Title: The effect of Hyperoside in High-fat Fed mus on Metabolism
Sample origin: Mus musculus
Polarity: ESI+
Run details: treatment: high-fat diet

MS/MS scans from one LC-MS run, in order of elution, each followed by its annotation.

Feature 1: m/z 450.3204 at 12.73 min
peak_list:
  60.0451: 45  # C2H6NO+
  81.0703: 9  # C6H9+
  95.0858: 11  # C7H11+
  107.0857: 7  # C8H11+
  109.1015: 9  # C8H13+
  121.1011: 10  # C9H13+
  126.0220: 8
  135.1167: 13  # C10H15+
  147.1166: 11  # C11H15+
  149.1322: 12  # C11H17+
  155.0699: 8  # C8H11O3+
  161.1321: 13  # C12H17+
  163.1479: 8  # C12H19+
  175.1478: 14  # C13H19+
  176.0915: 9  # C7H14NO4+
  189.1635: 10  # C14H21+
  201.1635: 18  # C15H21+
  211.1324: 7  # C12H19O3+
  215.1791: 14  # C16H23+
  229.1947: 8  # C17H25+
  243.2100: 7  # C18H27+
  263.1634: 8  # C16H23O3+
  283.2417: 12  # C21H31+
  291.1951: 9  # C18H27O3+
  309.2572: 7  # C23H33+
  325.2529: 8  # C23H33O+
  373.2730: 100  # C24H37O3+ loss of C2H7NO2
  432.3388: 10
Assignment: Composition C26H44NO5+; not identified further. Likely class: Steroids and steroid derivatives. (p = 0.95)

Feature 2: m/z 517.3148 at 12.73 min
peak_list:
  95.0858: 26  # C7H11+
  107.0856: 18  # C8H11+
  111.0805: 37
  119.0855: 18  # C9H11+
  121.1011: 29  # C9H13+
  133.1010: 16  # C10H13+
  145.1008: 25  # C11H13+
  147.1166: 19  # C11H15+
  159.1166: 23  # C12H15+
  161.1321: 24  # C12H17+
  173.1322: 51  # C13H17+
  175.1479: 100  # C13H19+
  187.1478: 50  # C14H19+
  189.1635: 18  # C14H21+
  191.1427: 27  # C13H19O+
  193.1583: 19  # C13H21O+
  203.1427: 15  # C14H19O+
  205.1582: 20
  215.1427: 35  # C15H19O+
  219.1376: 26  # C14H19O2+
  221.1532: 38  # C14H21O2+
  233.1531: 36  # C15H21O2+
  389.2825: 17
  407.2939: 58  # C28H39O2+
  417.2784: 17
  425.3048: 46
  435.2887: 52  # C29H39O3+ loss of CH6O4
  453.2986: 36  # C29H41O4+ loss of CH2O2 + H2O
Assignment: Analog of ilexgeninA (CC1CCC2(C(=O)O)CCC3(C)C(=CCC4C5(C)CCC(O)C(C)(C(=O)O)C5CCC43C)C2C1(C)O); mass difference +13.9793, +O -H2. So [M+H]+ of C30H44O7. Treat the relationship as a lead only.

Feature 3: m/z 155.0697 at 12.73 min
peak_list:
  55.0186: 15  # C3H3O+
  55.0549: 3
  67.0548: 15  # C5H7+ loss of C3H4O3
  71.0132: 4
  72.9376: 9
  77.0421: 4
  79.0546: 5  # C6H7+ loss of C2H4O3
  81.0703: 55  # C6H9+ loss of C2H2O3
  85.0652: 21  # C5H9O+ loss of C3H2O2
  90.9480: 4
  91.0544: 4  # C7H7+ loss of CH2O2 + H2O
  95.0494: 6  # C6H7O+ loss of C2H4O2
  95.0857: 6
  97.0649: 4
  105.0732: 59
  109.0649: 100  # C7H9O+ loss of CH2O2
  109.1014: 12
  111.0806: 3
  113.9637: 19
  114.0915: 11
  127.0753: 63  # C7H11O2+ loss of CO
  131.9741: 21
  133.1041: 26
  137.0593: 4
  137.0961: 4
  155.0700: 32  # C8H11O3+ precursor
Assignment: Composition C8H11O3+; not identified further. (p = 0.99)

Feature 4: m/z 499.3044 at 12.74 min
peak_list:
  81.0702: 29  # C6H9+
  95.0858: 61  # C7H11+
  107.0856: 43  # C8H11+
  109.1013: 37  # C8H13+
  119.0854: 46  # C9H11+
  121.1011: 94  # C9H13+
  133.1010: 53  # C10H13+
  135.1166: 30  # C10H15+
  145.1009: 46  # C11H13+
  147.1165: 50  # C11H15+
  149.1322: 33  # C11H17+
  159.1165: 67  # C12H15+
  161.1321: 57  # C12H17+
  173.1322: 82  # C13H17+
  175.1478: 68  # C13H19+
  177.1634: 31  # C13H21+
  187.1478: 100  # C14H19+
  189.1635: 49  # C14H21+
  191.1427: 71  # C13H19O+
  201.1633: 35  # C15H21+
  203.1428: 32  # C14H19O+
  203.1789: 34  # C15H23+
  215.1426: 58  # C15H19O+
  217.1582: 36  # C15H21O+
  219.1376: 41  # C14H19O2+
  233.1531: 30  # C15H21O2+
  407.2948: 35  # C28H39O2+ loss of C2H4O4
  435.2886: 37  # C29H39O3+ loss of CH2O2 + H2O
Assignment: Composition C30H43O6+; not identified further. Likely class: Prenol lipids. (p = 1.00)

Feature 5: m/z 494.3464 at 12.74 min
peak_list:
  60.0815: 30  # C3H10N+
  81.0702: 8  # C6H9+
  83.0860: 4
  84.0811: 4
  85.0288: 100  # C4H5O2+
  86.0967: 6  # C5H12N+
  95.0859: 7  # C7H11+
  104.1072: 28  # C5H14NO+
  109.1014: 7  # C8H13+
  111.0442: 3
  123.0440: 52  # C7H7O2+
  135.1165: 4
  144.1013: 9  # C7H14NO2+
  149.1332: 3
  155.0100: 6
  165.0912: 4
  184.0732: 10  # C9H12O4+•
  305.2478: 8  # C20H33O2+
  322.3463: 38  # C22H44N+
  333.2417: 88  # C21H33O3+
  340.3565: 11
  435.2727: 10  # C25H39O6+ loss of C3H9N
  476.3481: 4
  494.3484: 73  # C28H48NO6+ precursor
Assignment: [M+H]+ of CAR 21:4;O2, C28H47NO6 (rule-based lipid annotation).

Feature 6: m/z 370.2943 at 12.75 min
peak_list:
  60.0815: 13  # C3H10N+
  85.0288: 100  # C4H5O2+
  144.1017: 3
  191.1793: 3
  209.1897: 3
  311.2219: 5  # C18H31O4+ loss of C3H9N
  353.2468: 5
  370.2944: 25  # C21H40NO4+ precursor
Assignment: acylcarnitine; CAR 14:1; C21H39NO4; [M+H]+.

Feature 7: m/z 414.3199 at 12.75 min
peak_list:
  60.0815: 16  # C3H10N+
  69.0704: 4
  81.0703: 7  # C6H9+
  83.0859: 5  # C6H11+
  85.0288: 100  # C4H5O2+
  95.0858: 9  # C7H11+
  97.1015: 5  # C7H13+
  103.0391: 3
  109.1013: 6  # C8H13+
  123.1167: 4
  144.1016: 5  # C7H14NO2+
  145.0492: 13  # C6H9O4+
  161.1324: 3
  193.1948: 4
  211.2051: 4
  327.2673: 6
  355.2623: 5
  373.2730: 7
  414.3207: 49  # C23H44NO5+ precursor
Assignment: Level 3: CAR 16:1;O | C23H43NO5 | [M+H]+.

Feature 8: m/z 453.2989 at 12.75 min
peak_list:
  81.0703: 21  # C6H9+
  93.0701: 13  # C7H9+
  95.0858: 63  # C7H11+
  105.0699: 13  # C8H9+
  107.0856: 27  # C8H11+
  109.1013: 23  # C8H13+
  119.0855: 42  # C9H11+
  121.1012: 38  # C9H13+
  133.1011: 27  # C10H13+
  135.1167: 15  # C10H15+
  145.1009: 28  # C11H13+
  147.1166: 25  # C11H15+
  149.1320: 14  # C11H17+
  159.1164: 32  # C12H15+
  161.1321: 31  # C12H17+
  163.1475: 13  # C12H19+
  173.1323: 38  # C13H17+
  175.1477: 30  # C13H19+
  187.1478: 100  # C14H19+
  189.1634: 27  # C14H21+
  191.1428: 23  # C13H19O+
  199.1476: 15  # C15H19+
  201.1636: 36  # C15H21+
  213.1636: 13  # C16H21+
  215.1430: 13  # C15H19O+
  219.1374: 17  # C14H19O2+
  407.2923: 34
  453.2969: 25  # C29H41O4+ precursor
Assignment: Composition C29H41O4+; not identified further. (p = 1.00) Co-elutes with 2, which gives this ion as a fragment: possibly formed in the source.

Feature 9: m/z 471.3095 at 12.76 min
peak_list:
  81.0703: 41  # C6H9+
  95.0858: 84  # C7H11+
  107.0856: 52  # C8H11+
  109.1013: 47  # C8H13+
  111.0805: 39  # C7H11O+
  119.0855: 52  # C9H11+
  121.1011: 76  # C9H13+
  133.1009: 49  # C10H13+
  135.1166: 38  # C10H15+
  145.1008: 47  # C11H13+
  147.1165: 51  # C11H15+
  149.1324: 40  # C11H17+
  159.1163: 52  # C12H15+
  161.1320: 49  # C12H17+
  173.1322: 71  # C13H17+
  175.1478: 94  # C13H19+
  187.1479: 100  # C14H19+
  189.1634: 58  # C14H21+
  191.1425: 58  # C13H19O+
  201.1634: 63  # C15H21+
  215.1428: 36  # C15H19O+
  233.1532: 43  # C15H21O2+
  299.2578: 55  # C18H35O3+
  379.2995: 38  # C27H39O+ loss of C2H4O4
  407.2928: 83
  425.3034: 55  # C28H41O3+ loss of CH2O2
  431.2743: 37
  471.3077: 81  # C29H43O5+ precursor
Assignment: Composition C29H43O5+; not identified further. (p = 0.94)

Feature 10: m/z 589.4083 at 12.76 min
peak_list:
  73.0290: 48  # C3H5O2+
  81.0703: 50  # C6H9+
  95.0858: 100  # C7H11+
  107.0857: 62  # C8H11+
  109.1013: 85  # C8H13+
  111.0805: 39  # C7H11O+
  119.0856: 41  # C9H11+
  121.0649: 35  # C8H9O+
  121.1012: 66  # C9H13+
  133.1010: 59  # C10H13+
  135.1167: 71  # C10H15+
  145.1007: 36  # C11H13+
  147.1165: 51  # C11H15+
  149.1322: 54  # C11H17+
  159.1165: 54  # C12H15+
  161.1322: 67  # C12H17+
  173.1322: 52  # C13H17+
  175.1479: 61  # C13H19+
  177.1634: 51  # C13H21+
  187.1480: 55  # C14H19+
  189.1637: 78  # C14H21+
  201.1635: 68  # C15H21+
  203.1790: 38  # C15H23+
  215.1787: 43  # C16H23+
  421.3463: 37  # C30H45O+
  439.3550: 38
  464.2175: 76
  465.2224: 36
Assignment: Likely formula C35H56O7 ([M+H]+, ion C35H57O7+). (p = 0.82)

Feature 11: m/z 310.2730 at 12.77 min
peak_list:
  57.0707: 7  # C4H9+
  60.0451: 18  # C2H6NO+
  67.0548: 14  # C5H7+
  69.0704: 10  # C5H9+
  79.0546: 10  # C6H7+
  80.0498: 12  # C5H6N+
  81.0703: 100  # C6H9+
  83.0860: 13  # C6H11+
  86.0604: 58  # C4H8NO+
  93.0702: 15  # C7H9+
  95.0858: 49  # C7H11+
  97.1013: 10  # C7H13+
  105.0699: 11  # C8H9+
  107.0857: 14  # C8H11+
  109.1013: 28  # C8H13+
  119.0856: 11  # C9H11+
  121.1011: 13  # C9H13+
  123.1167: 15  # C9H15+
  131.0853: 10  # C10H11+
  133.1010: 10  # C10H13+
  135.1167: 15  # C10H15+
  145.1009: 13  # C11H13+
  147.1163: 8  # C11H15+
  149.1323: 8  # C11H17+
  159.1165: 8  # C12H15+
  179.1792: 19  # C13H23+
  274.2521: 11  # C19H32N+ loss of 2 H2O
  292.2629: 32  # C19H34NO+ loss of H2O
Assignment: Composition C19H36NO2+; not identified further. (p = 1.00)

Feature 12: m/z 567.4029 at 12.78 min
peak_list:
  81.0703: 34  # C6H9+
  85.0288: 39  # C4H5O2+
  95.0858: 100  # C7H11+
  101.0235: 45  # C4H5O3+
  107.0857: 41  # C8H11+
  109.1013: 75  # C8H13+
  111.0806: 38  # C7H11O+
  119.0856: 33  # C9H11+
  121.1012: 41  # C9H13+
  123.1168: 40  # C9H15+
  127.0388: 58  # C6H7O3+
  133.1011: 34  # C10H13+
  135.1166: 51  # C10H15+
  145.0494: 71  # C6H9O4+
  147.1166: 49  # C11H15+
  149.1323: 65  # C11H17+
  161.1322: 42  # C12H17+
  163.1477: 31  # C12H19+
  175.1479: 38  # C13H19+
  177.1636: 56  # C13H21+
  189.1636: 65  # C14H21+
  191.1789: 30  # C14H23+
  201.1635: 86  # C15H21+
  203.1791: 89  # C15H23+
  215.1791: 32  # C16H23+
  217.1946: 50  # C16H25+
  269.2258: 32  # C20H29+
  423.3614: 81  # C30H47O+
Assignment: Formula only (level 4): ion C36H55O5+; adduct uncertain.

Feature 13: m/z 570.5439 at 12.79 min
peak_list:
  57.0705: 6  # C4H9+
  60.0451: 32  # C2H6NO+
  67.0549: 8  # C5H7+
  69.0704: 9  # C5H9+
  70.0658: 6  # C4H8N+
  71.0861: 5  # C5H11+
  81.0703: 18  # C6H9+
  83.0859: 11  # C6H11+
  84.0811: 9  # C5H10N+
  89.0601: 7
  95.0858: 22  # C7H11+
  97.1014: 12  # C7H13+
  109.1014: 16  # C8H13+
  111.1167: 7  # C8H15+
  123.1168: 7  # C9H15+
  133.0859: 6
  184.0732: 7
  251.2378: 6
  254.2835: 7  # C17H36N+
  266.2839: 51  # C18H36N+
  268.2631: 19  # C17H34NO+
  284.2944: 80  # C18H38NO+
  302.3047: 8  # C18H40NO2+
  308.2941: 6  # C20H38NO+
  326.3047: 16  # C20H40NO2+
  516.5110: 6
  534.5236: 48  # C35H68NO2+ loss of 2 H2O
  552.5342: 100  # C35H70NO3+ loss of H2O
Assignment: Likely formula C35H71NO4 ([M+H]+, ion C35H72NO4+). (p = 0.97)

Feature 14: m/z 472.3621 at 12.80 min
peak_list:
  57.0706: 4
  60.0814: 34  # C3H10N+
  67.0549: 6  # C5H7+
  71.0862: 5  # C5H11+
  81.0702: 8  # C6H9+
  85.0288: 100  # C4H5O2+
  95.0857: 10  # C7H11+
  97.1013: 5  # C7H13+
  109.1014: 9  # C8H13+
  111.0807: 4  # C7H11O+
  116.0708: 8  # C5H10NO2+
  121.1012: 6  # C9H13+
  123.1164: 6  # C9H15+
  135.1168: 7  # C10H15+
  144.1016: 9  # C7H14NO2+
  149.1322: 6  # C11H17+
  153.1271: 4  # C10H17O+
  175.1476: 5  # C13H19+
  247.2419: 8  # C18H31+
  265.2523: 12  # C18H33O+
  275.2365: 5
  293.2468: 10  # C19H33O2+
  329.2677: 45  # C19H37O4+
  367.2843: 7  # C22H39O4+
  395.2801: 5  # C23H39O5+ loss of C3H11NO
  431.2760: 89
  432.2791: 4
  472.3633: 94  # C26H50NO6+ precursor
Assignment: CAR 19:1;O2, C26H49NO6, [M+H]+; acylcarnitine by its class-specific fragments.

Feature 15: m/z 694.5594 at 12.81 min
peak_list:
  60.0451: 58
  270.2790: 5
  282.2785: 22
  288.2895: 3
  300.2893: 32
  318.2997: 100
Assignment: No annotation.

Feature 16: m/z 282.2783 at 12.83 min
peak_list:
  55.0549: 2  # C4H7+
  56.0502: 3  # C3H6N+
  57.0706: 4  # C4H9+
  60.0451: 14  # C2H6NO+
  67.0549: 5  # C5H7+
  69.0704: 5  # C5H9+
  70.0657: 15  # C4H8N+
  71.0861: 3  # C5H11+
  79.0546: 2  # C6H7+
  81.0703: 8  # C6H9+
  83.0860: 6  # C6H11+
  85.1016: 2  # C6H13+
  86.0602: 2  # C4H8NO+
  93.0701: 4  # C7H9+
  95.0858: 8  # C7H11+
  97.0649: 1  # C6H9O+
  97.1014: 4  # C7H13+
  107.0857: 4  # C8H11+
  109.1013: 4  # C8H13+
  114.0913: 1  # C6H12NO+
  121.1013: 7  # C9H13+
  123.1167: 1  # C9H15+
  135.1167: 4  # C10H15+
  149.1320: 2  # C11H17+
  252.2679: 6  # C17H34N+ loss of CH2O
  264.2677: 10  # C18H34N+ loss of H2O
  265.2515: 1  # C18H33O+ loss of NH3
  282.2786: 100  # C18H36NO+ precursor
Assignment: Composition C18H36NO+; not identified further. (p = 1.00)

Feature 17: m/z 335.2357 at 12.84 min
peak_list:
  81.0704: 6  # C6H9+
  93.0700: 4  # C7H9+
  95.0857: 7  # C7H11+
  105.0701: 4  # C8H9+
  107.0855: 5  # C8H11+
  109.0650: 12  # C7H9O+
  109.1012: 4  # C8H13+
  119.0857: 4  # C9H11+
  121.1013: 4  # C9H13+
  123.0804: 6  # C8H11O+
  133.1011: 4  # C10H13+
  145.1010: 4  # C11H13+
  151.1112: 4  # C10H15O+
  157.1008: 7  # C12H13+
  159.1167: 8  # C12H15+
  171.1163: 6  # C13H15+
  173.1322: 5  # C13H17+
  209.1326: 6  # C16H17+
  211.1476: 5  # C16H19+
  213.1636: 4  # C16H21+
  223.1473: 6  # C17H19+
  225.1632: 4  # C17H21+
  241.1579: 6  # C17H21O+ loss of C7H10
  279.1740: 4  # C20H23O+ loss of C4H8
  307.2421: 9  # C23H31+ loss of CO
  317.1403: 4
  317.2264: 19  # C24H29+ loss of H2O
  335.2367: 100  # C24H31O+ precursor
Assignment: Composition C24H31O+; not identified further. (p = 0.99)

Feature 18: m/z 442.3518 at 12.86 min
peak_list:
  60.0814: 28  # C3H10N+
  69.0705: 12  # C5H9+
  71.0499: 9  # C4H7O+
  71.0862: 7  # C5H11+
  81.0703: 15  # C6H9+
  83.0859: 16  # C6H11+
  84.0812: 11  # C5H10N+
  85.0288: 71  # C4H5O2+
  95.0858: 20  # C7H11+
  97.1014: 19  # C7H13+
  99.0806: 9  # C6H11O+
  109.1015: 16  # C8H13+
  111.1169: 11  # C8H15+
  118.0863: 18  # C5H12NO2+
  121.1010: 9  # C9H13+
  123.1167: 11  # C9H15+
  135.1165: 7  # C10H15+
  144.1022: 10  # C7H14NO2+
  149.1322: 10  # C11H17+
  161.1321: 7  # C12H17+
  163.1482: 6  # C12H19+
  175.1481: 8  # C13H19+
  245.2269: 6
  257.2096: 8
  263.2359: 11  # C18H31O+
  299.2574: 29  # C18H35O3+
  424.3552: 8
  442.3529: 100  # C25H48NO5+ precursor
Assignment: Fragments are those of a acylcarnitine. Mass fits CAR 18:1;O, C25H47NO5, as [M+H]+.

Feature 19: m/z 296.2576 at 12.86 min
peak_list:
  56.0501: 4
  67.0548: 9  # C5H7+
  69.0704: 7  # C5H9+
  74.0242: 5  # C2H4NO2+
  81.0703: 19  # C6H9+
  83.0859: 6  # C6H11+
  93.0702: 3
  95.0858: 26  # C7H11+
  97.1014: 3
  107.0857: 4
  109.1013: 11  # C8H13+
  121.1011: 9  # C9H13+
  123.1168: 4  # C9H15+
  135.1167: 10  # C10H15+
  137.1323: 4  # C10H17+
  149.1322: 6  # C11H17+
  151.1478: 4
  233.2259: 5  # C17H29+ loss of CH5NO2
  250.2524: 100  # C17H32N+ loss of CH2O2
  296.2577: 11  # C18H34NO2+ precursor
Assignment: Composition C18H34NO2+; not identified further. (p = 1.00)

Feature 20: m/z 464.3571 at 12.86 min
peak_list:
  60.0451: 22  # C2H6NO+
  81.0703: 9  # C6H9+
  84.0448: 16  # C4H6NO+
  85.0288: 10  # C4H5O2+
  95.0857: 10  # C7H11+
  97.0287: 16  # C5H5O2+
  97.1015: 6  # C7H13+
  102.0552: 11  # C4H8NO2+
  109.1011: 7  # C8H13+
  126.0217: 8
  144.0653: 13  # C6H10NO3+
  162.0754: 7  # C6H12NO4+
  186.0757: 13  # C8H12NO4+
  204.0859: 11  # C8H14NO5+
  266.2836: 8  # C18H36N+
  278.2839: 12
  284.2942: 49  # C18H38NO+
  302.3051: 7  # C18H40NO2+
  308.2940: 49
  326.3044: 68  # C20H40NO2+
  350.3047: 11  # C22H40NO2+
  368.3151: 23  # C22H42NO3+ loss of C2H8O4
  380.3151: 17  # C23H42NO3+ loss of CH8O4
  392.3157: 9  # C24H42NO3+ loss of H8O4
  398.3243: 9
  410.3256: 42  # C24H44NO4+ loss of 3 H2O
  428.3362: 100  # C24H46NO5+ loss of 2 H2O
  446.3467: 97  # C24H48NO6+ loss of H2O
Assignment: Likely formula C24H49NO7 ([M+H]+, ion C24H50NO7+). (p = 0.99)

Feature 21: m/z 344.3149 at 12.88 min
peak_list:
  60.0451: 100  # C2H6NO+
  67.0548: 11  # C5H7+
  95.0858: 3
  278.2837: 9  # C19H36N+ loss of CH6O3
  306.2780: 4
  308.2942: 43  # C20H38NO+ loss of 2 H2O
Assignment: Likely formula C20H41NO3 ([M+H]+, ion C20H42NO3+). (p = 0.97)

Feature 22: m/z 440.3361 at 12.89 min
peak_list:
  60.0815: 17  # C3H10N+
  67.0548: 5  # C5H7+
  69.0704: 4
  81.0703: 8  # C6H9+
  83.0860: 4
  85.0288: 100  # C4H5O2+
  95.0858: 10  # C7H11+
  109.1012: 5  # C8H13+
  121.1011: 4  # C9H13+
  123.1169: 3
  135.1167: 4
  144.1017: 6  # C7H14NO2+
  145.0493: 12  # C6H9O4+
  440.3362: 44  # C25H46NO5+ precursor
Assignment: acylcarnitine; CAR 18:2;O; C25H45NO5; [M+H]+. Only the carbons, unsaturation and extra oxygens of the chain are known.
